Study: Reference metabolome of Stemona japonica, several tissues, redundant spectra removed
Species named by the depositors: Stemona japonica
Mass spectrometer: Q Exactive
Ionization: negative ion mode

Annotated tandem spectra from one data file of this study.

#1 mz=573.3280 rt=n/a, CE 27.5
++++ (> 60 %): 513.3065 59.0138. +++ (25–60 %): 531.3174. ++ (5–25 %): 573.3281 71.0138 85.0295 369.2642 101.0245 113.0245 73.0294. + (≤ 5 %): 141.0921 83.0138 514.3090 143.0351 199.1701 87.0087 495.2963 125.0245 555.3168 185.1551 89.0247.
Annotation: Composition C29H49O11-; not identified further. Confidence 0.95.
Annotated peaks: 59.0138 C2H3O2- | 71.0138 C3H3O2- | 73.0294 C3H5O2- | 83.0138 C4H3O2- | 85.0295 C4H5O2- | 101.0245 C4H5O3- | 113.0245 C5H5O3- | 141.0921 C8H13O2- | 369.2642 C21H37O5- | 513.3065 C27H45O9- (loss of C2H4O2) | 531.3174 C27H47O10- (loss of C2H2O) | 573.3281 C29H49O11- precursor

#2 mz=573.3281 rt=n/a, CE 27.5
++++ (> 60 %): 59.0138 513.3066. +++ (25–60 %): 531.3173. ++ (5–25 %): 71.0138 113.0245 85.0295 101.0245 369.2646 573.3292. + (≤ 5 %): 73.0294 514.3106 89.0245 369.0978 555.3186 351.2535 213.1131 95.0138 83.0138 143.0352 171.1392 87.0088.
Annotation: Composition C29H49O11-; not identified further. Confidence 0.95.
Annotated peaks: 59.0138 C2H3O2- | 71.0138 C3H3O2- | 73.0294 C3H5O2- | 85.0295 C4H5O2- | 89.0245 C3H5O3- | 101.0245 C4H5O3- | 113.0245 C5H5O3- | 369.2646 C21H37O5- | 513.3066 C27H45O9- (loss of C2H4O2) | 531.3173 C27H47O10- (loss of C2H2O) | 555.3186 C29H47O10- (loss of H2O) | 573.3292 C29H49O11- precursor

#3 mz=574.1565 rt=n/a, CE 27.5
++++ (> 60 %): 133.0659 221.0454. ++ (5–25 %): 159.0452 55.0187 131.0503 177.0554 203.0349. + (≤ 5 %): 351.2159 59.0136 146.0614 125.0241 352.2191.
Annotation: C27H28NO13- fits the precursor and fragments; [M-H]- of C27H29NO13. Structure not assigned.
Annotated peaks: 55.0187 C3H3O- | 131.0503 C9H7O- | 133.0659 C9H9O- | 159.0452 C10H7O2- | 177.0554 C10H9O3- | 203.0349 C11H7O4- | 221.0454 C11H9O5-

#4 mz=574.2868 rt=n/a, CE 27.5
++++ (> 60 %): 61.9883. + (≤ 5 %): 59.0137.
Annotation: Level 4: C27H44NO12-.

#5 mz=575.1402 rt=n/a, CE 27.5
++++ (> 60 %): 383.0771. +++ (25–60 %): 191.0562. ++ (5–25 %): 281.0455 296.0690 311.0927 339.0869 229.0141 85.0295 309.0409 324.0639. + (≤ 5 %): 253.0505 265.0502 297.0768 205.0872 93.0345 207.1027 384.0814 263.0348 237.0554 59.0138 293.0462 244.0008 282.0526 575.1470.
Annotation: Composition C27H27O14-; not identified further. Confidence 1.00.
Annotated peaks: 85.0295 C4H5O2- | 191.0562 C7H11O6- | 253.0505 C15H9O4- | 265.0502 C16H9O4- | 281.0455 C16H9O5- | 296.0690 C17H12O5-• | 297.0768 C17H13O5- | 309.0409 C17H9O6- | 311.0927 C18H15O5- | 339.0869 C19H15O6- | 383.0771 C20H15O8- | 575.1470 C27H27O14- precursor

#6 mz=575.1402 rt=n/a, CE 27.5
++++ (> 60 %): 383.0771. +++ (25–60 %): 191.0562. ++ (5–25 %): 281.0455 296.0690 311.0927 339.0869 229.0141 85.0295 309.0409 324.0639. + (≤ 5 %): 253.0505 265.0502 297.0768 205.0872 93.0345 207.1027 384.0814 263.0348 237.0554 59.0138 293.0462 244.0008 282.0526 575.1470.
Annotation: Composition C27H27O14-; not identified further. Confidence 1.00.
Annotated peaks: 85.0295 C4H5O2- | 191.0562 C7H11O6- | 253.0505 C15H9O4- | 265.0502 C16H9O4- | 281.0455 C16H9O5- | 296.0690 C17H12O5-• | 297.0768 C17H13O5- | 309.0409 C17H9O6- | 311.0927 C18H15O5- | 339.0869 C19H15O6- | 383.0771 C20H15O8- | 575.1470 C27H27O14- precursor

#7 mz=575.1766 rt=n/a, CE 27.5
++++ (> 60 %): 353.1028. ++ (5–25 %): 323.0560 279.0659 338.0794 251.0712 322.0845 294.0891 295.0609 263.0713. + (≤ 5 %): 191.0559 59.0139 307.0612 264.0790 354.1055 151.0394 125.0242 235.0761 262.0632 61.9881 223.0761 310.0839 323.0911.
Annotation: Composition C28H31O13-; not identified further. Confidence 0.94.
Annotated peaks: 59.0139 C2H3O2- | 191.0559 C7H11O6- | 251.0712 C16H11O3- | 263.0713 C17H11O3- | 279.0659 C17H11O4- | 295.0609 C17H11O5- | 307.0612 C18H11O5- | 323.0560 C18H11O6- | 338.0794 C19H14O6-• | 353.1028 C20H17O6-

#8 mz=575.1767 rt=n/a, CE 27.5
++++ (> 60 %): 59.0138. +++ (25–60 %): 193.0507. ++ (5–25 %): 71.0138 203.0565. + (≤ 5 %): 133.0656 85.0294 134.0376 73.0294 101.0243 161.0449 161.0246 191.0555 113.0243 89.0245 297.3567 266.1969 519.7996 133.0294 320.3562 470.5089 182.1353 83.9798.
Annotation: Tentative composition C28H31O13-. Confidence 0.74.
Structure candidates for C28H32O13 [M-H]-, most likely first: 0.14 Podophyllotoxin, glucoside, COc1cc(C2c3cc4c(cc3C(OC3OC(CO)C(O)C(O)C3O)C3COC(=O)C23)OCO4)cc(OC)c1OC | 0.86 other
Annotated peaks: 59.0138 C2H3O2- | 71.0138 C3H3O2- | 73.0294 C3H5O2- | 85.0294 C4H5O2- | 133.0656 C9H9O- | 193.0507 C10H9O4- | 203.0565 C8H11O6-

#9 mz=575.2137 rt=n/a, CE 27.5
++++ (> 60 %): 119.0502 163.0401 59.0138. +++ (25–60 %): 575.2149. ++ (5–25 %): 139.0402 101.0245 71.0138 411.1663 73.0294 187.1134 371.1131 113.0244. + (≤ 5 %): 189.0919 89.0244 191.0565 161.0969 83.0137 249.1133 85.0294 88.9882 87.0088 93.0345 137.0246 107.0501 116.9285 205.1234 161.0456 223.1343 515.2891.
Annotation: Ion C29H35O12-, likely [M-H]- of C29H36O12; structure open. Confidence 0.94.
Annotated peaks: 59.0138 C2H3O2- | 71.0138 C3H3O2- | 73.0294 C3H5O2- | 83.0137 C4H3O2- | 89.0244 C3H5O3- | 101.0245 C4H5O3- | 113.0244 C5H5O3- | 119.0502 C8H7O- | 139.0402 C7H7O3- | 161.0969 C11H13O- | 163.0401 C9H7O3- | 187.1134 C13H15O- | 189.0919 C12H13O2- | 191.0565 C7H11O6- | 371.1131 C20H19O7- | 411.1663 C20H27O9- | 575.2149 C29H35O12- precursor

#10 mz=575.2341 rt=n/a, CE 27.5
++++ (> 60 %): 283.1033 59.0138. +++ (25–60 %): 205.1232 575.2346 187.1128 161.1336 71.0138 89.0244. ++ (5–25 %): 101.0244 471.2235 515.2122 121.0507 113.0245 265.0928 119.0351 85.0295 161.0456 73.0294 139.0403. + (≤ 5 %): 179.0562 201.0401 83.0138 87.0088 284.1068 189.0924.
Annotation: Composition C26H39O14-; not identified further. Confidence 0.99.
Annotated peaks: 59.0138 C2H3O2- | 71.0138 C3H3O2- | 73.0294 C3H5O2- | 85.0295 C4H5O2- | 89.0244 C3H5O3- | 101.0244 C4H5O3- | 113.0245 C5H5O3- | 119.0351 C4H7O4- | 121.0507 C4H9O4- | 139.0403 C7H7O3- | 161.0456 C6H9O5- | 161.1336 C12H17- | 179.0562 C6H11O6- | 187.1128 C13H15O- | 205.1232 C13H17O2- | 265.0928 C10H17O8- | 283.1033 C10H19O9- | 471.2235 C23H35O10- | 515.2122 C24H35O12- (loss of C2H4O2) | 575.2346 C26H39O14- precursor

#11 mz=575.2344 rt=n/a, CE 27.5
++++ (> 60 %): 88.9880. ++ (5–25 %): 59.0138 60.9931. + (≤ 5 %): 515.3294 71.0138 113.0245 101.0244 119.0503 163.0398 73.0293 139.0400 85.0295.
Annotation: Precursor ion composition C26H39O14-; no structure assigned.
Annotated peaks: 59.0138 C2H3O2- | 60.9931 CHO3- | 71.0138 C3H3O2- | 88.9880 C2HO4-

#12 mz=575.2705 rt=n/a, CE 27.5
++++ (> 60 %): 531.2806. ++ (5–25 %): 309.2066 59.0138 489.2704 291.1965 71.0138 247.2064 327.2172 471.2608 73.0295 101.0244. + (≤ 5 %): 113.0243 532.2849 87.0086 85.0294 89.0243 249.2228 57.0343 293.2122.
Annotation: Composition C27H43O13-; not identified further. Confidence 0.97.
Annotated peaks: 59.0138 C2H3O2- | 71.0138 C3H3O2- | 73.0295 C3H5O2- | 101.0244 C4H5O3- | 113.0243 C5H5O3- | 247.2064 C17H27O- | 291.1965 C18H27O3- | 309.2066 C18H29O4- | 327.2172 C18H31O5- | 471.2608 C24H39O9- | 489.2704 C24H41O10- (loss of C3H2O3) | 531.2806 C26H43O11- (loss of CO2)

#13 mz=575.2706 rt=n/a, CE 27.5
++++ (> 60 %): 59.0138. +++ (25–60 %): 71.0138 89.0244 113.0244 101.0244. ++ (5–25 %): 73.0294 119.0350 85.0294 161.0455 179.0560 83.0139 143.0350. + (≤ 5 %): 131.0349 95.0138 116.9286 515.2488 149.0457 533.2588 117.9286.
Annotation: Composition C27H43O13-; not identified further. Confidence 1.00.
Annotated peaks: 59.0138 C2H3O2- | 71.0138 C3H3O2- | 73.0294 C3H5O2- | 83.0139 C4H3O2- | 85.0294 C4H5O2- | 89.0244 C3H5O3- | 95.0138 C5H3O2- | 101.0244 C4H5O3- | 113.0244 C5H5O3- | 119.0350 C4H7O4- | 131.0349 C5H7O4- | 143.0350 C6H7O4- | 161.0455 C6H9O5- | 179.0560 C6H11O6-

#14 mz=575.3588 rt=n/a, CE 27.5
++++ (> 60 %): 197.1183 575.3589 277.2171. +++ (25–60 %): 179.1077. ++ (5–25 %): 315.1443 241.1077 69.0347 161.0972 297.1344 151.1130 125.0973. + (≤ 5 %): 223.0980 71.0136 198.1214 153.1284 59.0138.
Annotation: Ion C33H51O8-, likely [M-H]- of C33H52O8; structure open. Class: Glycerolipids. Confidence 0.97.
Annotated peaks: 69.0347 C4H5O- | 125.0973 C8H13O- | 151.1130 C10H15O- | 161.0972 C11H13O- | 179.1077 C11H15O2- | 197.1183 C11H17O3- | 223.0980 C12H15O4- | 241.1077 C12H17O5- | 277.2171 C18H29O2- | 297.1344 C15H21O6- | 315.1443 C15H23O7- | 575.3589 C33H51O8- precursor

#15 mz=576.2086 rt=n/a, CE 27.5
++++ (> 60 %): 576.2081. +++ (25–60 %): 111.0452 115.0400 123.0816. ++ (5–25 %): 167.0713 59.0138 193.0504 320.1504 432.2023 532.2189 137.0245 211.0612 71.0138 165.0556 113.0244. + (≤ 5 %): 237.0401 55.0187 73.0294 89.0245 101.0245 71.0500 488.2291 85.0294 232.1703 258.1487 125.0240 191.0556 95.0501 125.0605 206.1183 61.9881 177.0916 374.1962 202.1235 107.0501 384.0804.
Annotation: Composition C28H34NO12-; not identified further. Confidence 0.90.
Annotated peaks: 55.0187 C3H3O- | 59.0138 C2H3O2- | 71.0138 C3H3O2- | 71.0500 C4H7O- | 73.0294 C3H5O2- | 85.0294 C4H5O2- | 89.0245 C3H5O3- | 95.0501 C6H7O- | 101.0245 C4H5O3- | 107.0501 C7H7O- | 111.0452 C6H7O2- | 113.0244 C5H5O3- | 115.0400 C5H7O3- | 123.0816 C8H11O- | 125.0240 C6H5O3- | 125.0605 C7H9O2- | 137.0245 C7H5O3- | 165.0556 C9H9O3- | 167.0713 C9H11O3- | 177.0916 C11H13O2- | 191.0556 C7H11O6- | 193.0504 C10H9O4- | 202.1235 C13H16NO- | 206.1183 C12H16NO2- | 211.0612 C10H11O5- | 232.1703 C15H22NO- | 237.0401 C11H9O6- | 320.1504 C17H22NO5- | 374.1962 C21H28NO5- | 432.2023 C23H30NO7- | 488.2291 C26H34NO8- (loss of C2O4) | 532.2189 C27H34NO10- (loss of CO2) | 576.2081 C28H34NO12- precursor

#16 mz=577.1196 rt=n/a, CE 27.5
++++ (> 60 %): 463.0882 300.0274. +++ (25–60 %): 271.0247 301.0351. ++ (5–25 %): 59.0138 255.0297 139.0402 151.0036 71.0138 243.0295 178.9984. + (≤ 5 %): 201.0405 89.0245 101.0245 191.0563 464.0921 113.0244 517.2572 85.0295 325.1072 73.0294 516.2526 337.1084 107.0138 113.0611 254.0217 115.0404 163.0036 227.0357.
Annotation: Ion C26H25O15-, likely [M-H]- of C26H26O15; structure open. Confidence 0.98.
Annotated peaks: 59.0138 C2H3O2- | 71.0138 C3H3O2- | 89.0245 C3H5O3- | 101.0245 C4H5O3- | 139.0402 C7H7O3- | 191.0563 C7H11O6- | 201.0405 C8H9O6- | 243.0295 C13H7O5- | 300.0274 C15H8O7-• | 301.0351 C15H9O7- | 463.0882 C21H19O12-

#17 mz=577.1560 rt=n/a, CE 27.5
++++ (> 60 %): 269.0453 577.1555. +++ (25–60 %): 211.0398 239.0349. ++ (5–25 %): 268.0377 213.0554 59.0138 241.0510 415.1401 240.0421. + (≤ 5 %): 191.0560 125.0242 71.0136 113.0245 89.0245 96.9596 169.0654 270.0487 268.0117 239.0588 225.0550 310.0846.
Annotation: Ion C27H29O14-, likely [M-H]- of C27H30O14; structure open. Class: Flavonoids. Confidence 0.98.
Annotated peaks: 59.0138 C2H3O2- | 125.0242 C6H5O3- | 191.0560 C7H11O6- | 211.0398 C13H7O3- | 213.0554 C13H9O3- | 241.0510 C14H9O4- | 268.0377 C15H8O5-• | 269.0453 C15H9O5- | 415.1401 C22H23O8- | 577.1555 C27H29O14- precursor

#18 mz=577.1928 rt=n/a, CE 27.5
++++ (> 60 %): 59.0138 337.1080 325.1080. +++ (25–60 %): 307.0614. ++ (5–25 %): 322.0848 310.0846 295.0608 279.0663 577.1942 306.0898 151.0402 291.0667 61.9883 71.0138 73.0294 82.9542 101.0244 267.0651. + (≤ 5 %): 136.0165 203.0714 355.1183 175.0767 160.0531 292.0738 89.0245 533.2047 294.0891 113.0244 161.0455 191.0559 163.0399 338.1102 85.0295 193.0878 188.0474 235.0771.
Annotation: Ion C28H33O13-, likely [M+CH3COO]- of C26H30O11; structure open. Confidence 0.86.
Structure candidates for C26H30O11 [M+CH3COO]-, most likely first: 0.11 COc1cc(C2Oc3c(OC)cc(C=CC=O)cc3C2COC2OC(CO)C(O)C(O)C2O)ccc1O | 0.89 other
Annotated peaks: 59.0138 C2H3O2- | 71.0138 C3H3O2- | 73.0294 C3H5O2- | 101.0244 C4H5O3- | 151.0402 C8H7O3- | 203.0714 C12H11O3- | 279.0663 C17H11O4- | 291.0667 C18H11O4- | 295.0608 C17H11O5- | 307.0614 C18H11O5- | 310.0846 C18H14O5-• | 322.0848 C19H14O5-• | 325.1080 C19H17O5- | 337.1080 C20H17O5- | 355.1183 C20H19O6- | 577.1942 C28H33O13- precursor
